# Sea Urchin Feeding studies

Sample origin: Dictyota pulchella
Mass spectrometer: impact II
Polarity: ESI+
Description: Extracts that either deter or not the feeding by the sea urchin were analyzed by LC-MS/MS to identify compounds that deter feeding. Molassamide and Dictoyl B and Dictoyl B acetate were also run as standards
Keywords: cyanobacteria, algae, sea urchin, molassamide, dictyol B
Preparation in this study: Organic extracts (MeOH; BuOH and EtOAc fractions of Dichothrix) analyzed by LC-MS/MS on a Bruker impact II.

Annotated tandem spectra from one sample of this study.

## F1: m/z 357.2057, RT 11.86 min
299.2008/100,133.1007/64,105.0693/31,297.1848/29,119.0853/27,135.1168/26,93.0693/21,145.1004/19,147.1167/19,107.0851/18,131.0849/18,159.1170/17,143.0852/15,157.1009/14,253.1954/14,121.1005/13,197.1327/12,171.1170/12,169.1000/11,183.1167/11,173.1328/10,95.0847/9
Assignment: Ion formula C22H29O4+; adduct and structure open.
Peaks: 93.0693 C7H9+; 95.0847 C7H11+; 105.0693 C8H9+; 107.0851 C8H11+; 119.0853 C9H11+; 143.0852 C11H11+; 253.1954 C19H25+; 297.1848 C20H25O2+ loss of C2H4O2; 299.2008 C20H27O2+ loss of C2H2O2

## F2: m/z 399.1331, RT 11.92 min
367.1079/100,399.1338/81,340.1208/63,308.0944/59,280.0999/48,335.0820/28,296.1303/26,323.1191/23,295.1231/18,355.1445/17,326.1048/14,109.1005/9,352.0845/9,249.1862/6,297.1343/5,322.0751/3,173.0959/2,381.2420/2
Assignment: Likely formula C24H18N2O4 ([M+H]+, ion C24H19N2O4+).
Peaks: 280.0999 C20H12N2+•; 295.1231 C21H15N2+; 296.1303 C21H16N2+•; 308.0944 C21H12N2O+•; 326.1048 C21H14N2O2+•; 340.1208 C22H16N2O2+•; 355.1445 C23H19N2O2+ loss of CO2; 367.1079 C23H15N2O3+ loss of CH4O; 399.1338 C24H19N2O4+ precursor

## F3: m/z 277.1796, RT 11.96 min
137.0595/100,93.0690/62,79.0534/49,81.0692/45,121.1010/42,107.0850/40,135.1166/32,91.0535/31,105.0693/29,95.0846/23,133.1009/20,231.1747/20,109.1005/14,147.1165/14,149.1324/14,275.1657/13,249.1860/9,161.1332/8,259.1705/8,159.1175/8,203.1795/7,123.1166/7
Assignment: Ion formula C17H25O3+; adduct and structure open.
Peaks: 79.0534 C6H7+; 81.0692 C6H9+; 91.0535 C7H7+; 93.0690 C7H9+; 95.0846 C7H11+; 105.0693 C8H9+; 107.0850 C8H11+; 109.1005 C8H13+; 123.1166 C9H15+; 137.0595 C8H9O2+; 149.1324 C11H17+; 203.1795 C15H23+ loss of C2H2O3; 231.1747 C16H23O+ loss of CH2O2

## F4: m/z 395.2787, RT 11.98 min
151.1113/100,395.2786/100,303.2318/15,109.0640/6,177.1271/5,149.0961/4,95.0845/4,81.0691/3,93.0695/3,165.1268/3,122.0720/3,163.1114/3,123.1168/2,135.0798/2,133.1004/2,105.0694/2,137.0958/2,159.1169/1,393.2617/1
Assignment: Tentative composition C23H39O5+. Likely class: Fatty Acyls.
Peaks: 109.0640 C7H9O+; 149.0961 C10H13O+; 151.1113 C10H15O+; 177.1271 C12H17O+; 303.2318 C20H31O2+ loss of C3H8O3; 395.2786 C23H39O5+ precursor

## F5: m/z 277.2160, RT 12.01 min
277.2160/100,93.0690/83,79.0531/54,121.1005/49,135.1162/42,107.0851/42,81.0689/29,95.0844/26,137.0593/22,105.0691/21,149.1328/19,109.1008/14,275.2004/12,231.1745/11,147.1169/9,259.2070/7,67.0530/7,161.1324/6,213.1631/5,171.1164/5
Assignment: Ion formula C18H29O2+; adduct and structure open.
Peaks: 79.0531 C6H7+; 81.0689 C6H9+; 93.0690 C7H9+; 95.0844 C7H11+; 105.0691 C8H9+; 107.0851 C8H11+; 109.1008 C8H13+; 137.0593 C8H9O2+; 149.1328 C11H17+; 161.1324 C12H17+; 213.1631 C16H21+ loss of C2H8O2; 231.1745 C16H23O+ loss of C2H6O; 277.2160 C18H29O2+ precursor
